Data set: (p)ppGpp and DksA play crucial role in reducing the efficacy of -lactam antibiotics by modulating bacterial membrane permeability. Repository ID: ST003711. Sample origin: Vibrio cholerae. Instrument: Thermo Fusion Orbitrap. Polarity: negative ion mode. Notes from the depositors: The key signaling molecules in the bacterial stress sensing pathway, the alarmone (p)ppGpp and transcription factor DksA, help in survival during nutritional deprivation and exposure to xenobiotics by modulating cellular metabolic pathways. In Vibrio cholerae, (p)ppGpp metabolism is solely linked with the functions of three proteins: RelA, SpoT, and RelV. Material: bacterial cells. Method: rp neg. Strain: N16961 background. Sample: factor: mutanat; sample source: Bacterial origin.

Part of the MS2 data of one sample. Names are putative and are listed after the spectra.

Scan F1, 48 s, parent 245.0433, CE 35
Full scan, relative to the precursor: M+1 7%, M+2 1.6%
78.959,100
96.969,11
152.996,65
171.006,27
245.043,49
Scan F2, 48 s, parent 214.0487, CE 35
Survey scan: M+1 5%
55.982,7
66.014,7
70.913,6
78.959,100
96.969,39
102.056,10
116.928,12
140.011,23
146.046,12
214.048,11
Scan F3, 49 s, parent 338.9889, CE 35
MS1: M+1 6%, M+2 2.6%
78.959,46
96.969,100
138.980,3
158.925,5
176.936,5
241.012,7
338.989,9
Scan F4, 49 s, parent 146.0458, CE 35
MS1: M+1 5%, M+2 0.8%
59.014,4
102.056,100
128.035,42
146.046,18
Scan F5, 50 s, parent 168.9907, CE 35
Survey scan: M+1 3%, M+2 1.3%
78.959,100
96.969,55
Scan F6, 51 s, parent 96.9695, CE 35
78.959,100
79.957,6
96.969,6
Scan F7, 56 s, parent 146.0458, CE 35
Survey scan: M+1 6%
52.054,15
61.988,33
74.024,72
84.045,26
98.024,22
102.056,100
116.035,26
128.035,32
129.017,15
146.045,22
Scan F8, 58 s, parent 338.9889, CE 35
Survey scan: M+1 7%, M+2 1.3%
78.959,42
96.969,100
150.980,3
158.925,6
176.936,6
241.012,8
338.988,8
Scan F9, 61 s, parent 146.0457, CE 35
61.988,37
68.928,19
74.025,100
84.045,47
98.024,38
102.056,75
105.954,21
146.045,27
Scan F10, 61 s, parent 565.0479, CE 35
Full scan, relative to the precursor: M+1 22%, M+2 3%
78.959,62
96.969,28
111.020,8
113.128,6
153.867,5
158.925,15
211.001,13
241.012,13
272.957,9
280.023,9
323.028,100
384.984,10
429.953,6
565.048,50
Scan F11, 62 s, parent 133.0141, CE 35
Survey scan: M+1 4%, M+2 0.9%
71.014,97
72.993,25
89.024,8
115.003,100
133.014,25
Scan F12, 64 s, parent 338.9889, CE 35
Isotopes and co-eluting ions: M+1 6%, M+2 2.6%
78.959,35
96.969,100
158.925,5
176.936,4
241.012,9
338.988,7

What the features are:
F1 (245.0433): Ion formula C6H14O8P-; adduct and structure open.
Assigned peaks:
78.959 O3P-
96.969 H2O4P-
152.996 C3H6O5P- (loss of C3H8O3)
171.006 C3H8O6P- (loss of C3H6O2)
245.043 C6H14O8P- (precursor)
F2 (214.0487): Ion formula C5H13NO6P-; adduct and structure open. Likely class: Organic phosphoric acids and derivatives.
Assigned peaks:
78.959 O3P-
96.969 H2O4P-
102.056 C4H8NO2-
140.011 C2H7NO4P- (loss of C3H6O2)
214.048 C5H13NO6P- (precursor)
F3 (338.9889): Likely formula C6H14O12P2 ([M-H]-, ion C6H13O12P2-).
Possible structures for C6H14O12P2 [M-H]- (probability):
Fosfructose, O=P(O)(O)OCC1OC(O)(COP(=O)(O)O)C(O)C1O: 30%
1,6-di-O-phosphono-fructose, O=C(COP(=O)(O)O)C(O)C(O)C(O)COP(=O)(O)O: 14%
Fructose 2,6-bisphosphate, O=P(O)(O)OCC1OC(CO)(OP(=O)(O)O)C(O)C1O: 13%
something else: 43%
Assigned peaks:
78.959 O3P-
96.969 H2O4P-
241.012 C6H10O8P- (loss of H3PO4)
338.989 C6H13O12P2- (precursor)
F4 (146.0458): Ion formula C5H8NO4-; adduct and structure open.
Assigned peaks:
102.056 C4H8NO2- (loss of CO2)
128.035 C5H6NO3- (loss of H2O)
146.046 C5H8NO4- (precursor)
F5 (168.9907): Likely formula C3H7O6P ([M-H]-, ion C3H6O6P-).
Possible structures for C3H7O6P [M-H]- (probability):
Glyceraldehyde 3-phosphate, O=CC(O)COP(=O)(O)O: 31%
something else: 69%
Assigned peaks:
78.959 O3P- (loss of C3H6O3)
96.969 H2O4P- (loss of C3H4O2)
F6 (96.9695): Ion formula H2O4P-; adduct and structure open. Possibly formed in the source.
Assigned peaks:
78.959 O3P- (loss of H2O)
96.969 H2O4P- (precursor)
F7 (146.0458): Ion formula C5H8NO4-; adduct and structure open.
Assigned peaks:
74.024 C2H4NO2- (loss of C3H4O2)
84.045 C4H6NO- (loss of CH2O3)
98.024 C4H4NO2- (loss of CH4O2)
102.056 C4H8NO2- (loss of CO2)
116.035 C4H6NO3- (loss of CH2O)
128.035 C5H6NO3- (loss of H2O)
146.045 C5H8NO4- (precursor)
F8 (338.9889): Likely formula C6H14O12P2 ([M-H]-, ion C6H13O12P2-).
Possible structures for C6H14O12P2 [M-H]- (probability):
Fosfructose, O=P(O)(O)OCC1OC(O)(COP(=O)(O)O)C(O)C1O: 30%
1,6-di-O-phosphono-fructose, O=C(COP(=O)(O)O)C(O)C(O)C(O)COP(=O)(O)O: 14%
Fructose 2,6-bisphosphate, O=P(O)(O)OCC1OC(CO)(OP(=O)(O)O)C(O)C1O: 13%
something else: 43%
Assigned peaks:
78.959 O3P-
96.969 H2O4P-
241.012 C6H10O8P- (loss of H3PO4)
338.988 C6H13O12P2- (precursor)
F9 (146.0457): Ion formula C5H8NO4-; adduct and structure open.
Assigned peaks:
74.025 C2H4NO2- (loss of C3H4O2)
84.045 C4H6NO- (loss of CH2O3)
98.024 C4H4NO2- (loss of CH4O2)
102.056 C4H8NO2- (loss of CO2)
146.045 C5H8NO4- (precursor)
F10 (565.0479): Uridine diphosphate glucose, C15H24N2O17P2, [M-H]-, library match (level 2). SMILES O=c1nc(O)ccn1C1OC(COP(=O)(O)OP(=O)(O)OC2OC(CO)C(O)C(O)C2O)C(O)C1O Isomers are not excluded.
Assigned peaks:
78.959 O3P-
96.969 H2O4P-
111.020 C4H3N2O2-
211.001 C5H8O7P-
241.012 C6H10O8P-
280.023 C8H11NO8P-
323.028 C9H12N2O9P-
384.984 C9H11N2O11P2-
565.048 C15H23N2O17P2- (precursor)
F11 (133.0141): Ion formula C4H5O5-; adduct and structure open.
Assigned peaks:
71.014 C3H3O2- (loss of CH2O3)
72.993 C2HO3- (loss of C2H4O2)
89.024 C3H5O3- (loss of CO2)
115.003 C4H3O4- (loss of H2O)
133.014 C4H5O5- (precursor)
F12 (338.9889): Likely formula C6H14O12P2 ([M-H]-, ion C6H13O12P2-). Likely class: Organooxygen compounds.
Possible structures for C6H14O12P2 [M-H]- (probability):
Fosfructose, O=P(O)(O)OCC1OC(O)(COP(=O)(O)O)C(O)C1O: 30%
1,6-di-O-phosphono-fructose, O=C(COP(=O)(O)O)C(O)C(O)C(O)COP(=O)(O)O: 14%
Fructose 2,6-bisphosphate, O=P(O)(O)OCC1OC(CO)(OP(=O)(O)O)C(O)C1O: 13%
something else: 43%
Assigned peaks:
78.959 O3P-
96.969 H2O4P-
241.012 C6H10O8P- (loss of H3PO4)
338.988 C6H13O12P2- (precursor)
